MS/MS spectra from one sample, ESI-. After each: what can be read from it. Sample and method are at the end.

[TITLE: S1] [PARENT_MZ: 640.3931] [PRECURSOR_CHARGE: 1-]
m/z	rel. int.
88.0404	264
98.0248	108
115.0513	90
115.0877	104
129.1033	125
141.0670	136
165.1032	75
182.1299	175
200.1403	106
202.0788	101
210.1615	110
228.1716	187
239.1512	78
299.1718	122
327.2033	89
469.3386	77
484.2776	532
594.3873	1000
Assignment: The ion is C31H54N5O9-. Class: Peptidomimetics. Confidence 0.99.
Peak assignments: 594.3873 C30H52N5O7- loss of CH2O2; 484.2776 C22H38N5O7-; 239.1512 C11H19N4O2-; 228.1716 C11H22N3O2-; 210.1615 C11H20N3O-; 200.1403 C9H18N3O2-; 182.1299 C9H16N3O-; 165.1032 C9H13N2O-; 141.0670 C6H9N2O2-; 129.1033 C6H13N2O-; 115.0877 C5H11N2O-; 115.0513 C4H7N2O2-; 98.0248 C4H4NO2-; 88.0404 C3H6NO2-

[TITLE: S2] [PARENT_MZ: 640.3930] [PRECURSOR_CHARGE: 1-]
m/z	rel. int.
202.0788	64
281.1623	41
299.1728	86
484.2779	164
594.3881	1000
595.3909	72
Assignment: The ion is C31H54N5O9-. Class: Peptidomimetics. Confidence 1.00.
Peak assignments: 594.3881 C30H52N5O7- loss of CH2O2; 484.2779 C22H38N5O7-; 299.1728 C13H23N4O4-; 281.1623 C13H21N4O3-

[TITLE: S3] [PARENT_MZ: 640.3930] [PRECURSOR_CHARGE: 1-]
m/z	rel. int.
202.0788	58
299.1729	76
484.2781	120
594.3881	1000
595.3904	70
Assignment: The ion is C31H54N5O9-. Class: Peptidomimetics. Confidence 1.00.
Peak assignments: 594.3881 C30H52N5O7- loss of CH2O2; 484.2781 C22H38N5O7-; 299.1729 C13H23N4O4-

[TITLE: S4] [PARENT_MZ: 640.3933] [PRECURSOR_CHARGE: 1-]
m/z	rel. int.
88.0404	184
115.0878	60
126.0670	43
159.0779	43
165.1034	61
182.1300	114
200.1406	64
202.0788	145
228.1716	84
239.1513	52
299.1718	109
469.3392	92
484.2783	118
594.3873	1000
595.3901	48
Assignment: The ion is C31H54N5O9-. Class: Peptidomimetics. Confidence 0.99.
Peak assignments: 594.3873 C30H52N5O7- loss of CH2O2; 484.2783 C22H38N5O7-; 239.1513 C11H19N4O2-; 228.1716 C11H22N3O2-; 200.1406 C9H18N3O2-; 182.1300 C9H16N3O-; 165.1034 C9H13N2O-; 159.0779 C6H11N2O3-; 126.0670 C5H8N3O-; 115.0878 C5H11N2O-; 88.0404 C3H6NO2-

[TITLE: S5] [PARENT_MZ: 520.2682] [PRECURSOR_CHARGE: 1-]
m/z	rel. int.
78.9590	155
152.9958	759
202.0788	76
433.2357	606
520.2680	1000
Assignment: C24H44NO9P, seen as [M-H]-: LPS 18:2. Class: lysophosphatidylserine.
Peak assignments: 520.2680 precursor; 433.2357 C21H38O7P- loss of C3H5NO2; 152.9958 C3H6O5P-; 78.9590 O3P-

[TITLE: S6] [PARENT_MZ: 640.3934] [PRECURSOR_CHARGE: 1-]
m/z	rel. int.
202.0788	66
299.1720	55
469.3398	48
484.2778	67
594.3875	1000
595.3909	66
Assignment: The ion is C31H54N5O9-. Class: Peptidomimetics. Confidence 1.00.
Peak assignments: 594.3875 C30H52N5O7- loss of CH2O2; 484.2778 C22H38N5O7-; 469.3398 C24H45N4O5-

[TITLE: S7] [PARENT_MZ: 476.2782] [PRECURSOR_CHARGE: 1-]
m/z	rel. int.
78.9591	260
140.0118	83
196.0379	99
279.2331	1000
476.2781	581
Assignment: Fragments are those of a lysophosphatidylethanolamine. Mass fits LPE 18:2, C23H44NO7P, as [M-H]-.
Peak assignments: 476.2781 precursor; 279.2331 C18H31O2-; 196.0379 C5H11NO5P-; 140.0118 C2H7NO4P-; 78.9591 O3P-

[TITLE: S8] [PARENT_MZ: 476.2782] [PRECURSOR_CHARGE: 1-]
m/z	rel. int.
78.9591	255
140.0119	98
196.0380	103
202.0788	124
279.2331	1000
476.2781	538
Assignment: lysophosphatidylethanolamine; LPE 18:2; C23H44NO7P; [M-H]-.
Peak assignments: 476.2781 precursor; 279.2331 C18H31O2-; 196.0380 C5H11NO5P-; 140.0119 C2H7NO4P-; 78.9591 O3P-

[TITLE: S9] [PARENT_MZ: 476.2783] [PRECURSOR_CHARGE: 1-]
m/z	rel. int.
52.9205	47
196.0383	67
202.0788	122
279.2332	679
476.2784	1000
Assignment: LPE 18:2, C23H44NO7P, [M-H]-; lysophosphatidylethanolamine by its class-specific fragments.
Peak assignments: 476.2784 precursor; 279.2332 C18H31O2-; 196.0383 C5H11NO5P-

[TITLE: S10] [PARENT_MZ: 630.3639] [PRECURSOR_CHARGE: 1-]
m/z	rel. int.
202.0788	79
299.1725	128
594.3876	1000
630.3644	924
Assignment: Likely formula C30H53N5O7 ([M+Cl]-, ion C30H53ClN5O7-). Confidence 0.93.
Peak assignments: 630.3644 precursor; 594.3876 C30H52N5O7- loss of HCl; 299.1725 C13H23N4O4-
Possible structures for C30H53N5O7 [M+Cl]- (probability): CCCCCCCC1OC(=O)C(CC(C)C)NC(=O)C(C(C)C)NC(=O)C(C)NC(=O)C(C)NC(=O)CNC(=O)C1C 0.09; emericellamide D, CCCCCCC(C)C1CC(=O)NCC(=O)NC(C(C)C)C(=O)NC(CC(C)C)C(=O)NC(C)C(=O)NC(C)C(=O)O1 0.09; emericellamide C, CCCCCCCC1OC(=O)C(C)NC(=O)C(C)NC(=O)C(CC(C)C)NC(=O)C(C(C)C)NC(=O)CNC(=O)C1C 0.05; CCCCCCCCC1CC(=O)NCC(=O)NC(C(C)C)C(=O)NC(CC(C)C)C(=O)NC(C)C(=O)NC(C)C(=O)O1 (in silico) 0.03; something else 0.74

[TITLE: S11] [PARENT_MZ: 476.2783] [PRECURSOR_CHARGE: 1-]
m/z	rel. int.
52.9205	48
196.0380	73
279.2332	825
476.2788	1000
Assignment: [M-H]- of LPE 18:2, C23H44NO7P (rule-based lipid annotation).
Peak assignments: 476.2788 precursor; 279.2332 C18H31O2-; 196.0380 C5H11NO5P-

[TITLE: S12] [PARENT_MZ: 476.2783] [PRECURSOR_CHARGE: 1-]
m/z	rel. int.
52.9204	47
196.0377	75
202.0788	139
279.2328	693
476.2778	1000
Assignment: Level 3: LPE 18:2 | C23H44NO7P | [M-H]-.
Peak assignments: 476.2778 precursor; 279.2328 C18H31O2-; 196.0377 C5H11NO5P-

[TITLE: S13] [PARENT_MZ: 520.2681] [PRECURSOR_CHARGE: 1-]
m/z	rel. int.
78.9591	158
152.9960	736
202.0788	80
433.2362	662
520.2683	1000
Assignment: The ion is C24H43NO9P-. Class: Glycerophospholipids. Confidence 1.00.
Peak assignments: 520.2683 precursor; 433.2362 C21H38O7P- loss of C3H5NO2; 152.9960 C3H6O5P-; 78.9591 O3P-

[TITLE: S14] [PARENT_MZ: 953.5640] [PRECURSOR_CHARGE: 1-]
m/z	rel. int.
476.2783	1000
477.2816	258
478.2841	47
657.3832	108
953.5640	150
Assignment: The ion is C46H87N2O14P2-. Class: Glycerophospholipids. This ion alone may not settle the call. Confidence 0.91.
Peak assignments: 953.5640 precursor; 476.2783 C23H43NO7P-

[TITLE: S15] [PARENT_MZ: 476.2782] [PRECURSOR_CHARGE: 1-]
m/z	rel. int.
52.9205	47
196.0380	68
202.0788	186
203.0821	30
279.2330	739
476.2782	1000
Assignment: Level 3: LPE 18:2 | C23H44NO7P | [M-H]-.
Peak assignments: 476.2782 precursor; 279.2330 C18H31O2-; 196.0380 C5H11NO5P-

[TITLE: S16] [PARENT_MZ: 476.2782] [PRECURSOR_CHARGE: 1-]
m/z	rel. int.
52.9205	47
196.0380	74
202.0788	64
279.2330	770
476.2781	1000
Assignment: [M-H]- of LPE 18:2, C23H44NO7P (rule-based lipid annotation).
Peak assignments: 476.2781 precursor; 279.2330 C18H31O2-; 196.0380 C5H11NO5P-

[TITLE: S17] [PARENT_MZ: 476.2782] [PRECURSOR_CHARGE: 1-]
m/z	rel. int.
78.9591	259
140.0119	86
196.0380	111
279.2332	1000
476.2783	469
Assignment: LPE 18:2, C23H44NO7P, [M-H]-; lysophosphatidylethanolamine by its class-specific fragments. Double-bond position and branching are not determined.
Peak assignments: 476.2783 precursor; 279.2332 C18H31O2-; 196.0380 C5H11NO5P-; 140.0119 C2H7NO4P-; 78.9591 O3P-

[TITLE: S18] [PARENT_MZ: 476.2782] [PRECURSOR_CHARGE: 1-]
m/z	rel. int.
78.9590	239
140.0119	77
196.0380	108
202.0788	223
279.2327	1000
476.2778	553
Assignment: LPE 18:2, C23H44NO7P, [M-H]-; lysophosphatidylethanolamine by its class-specific fragments.
Peak assignments: 476.2778 precursor; 279.2327 C18H31O2-; 196.0380 C5H11NO5P-; 140.0119 C2H7NO4P-; 78.9590 O3P-
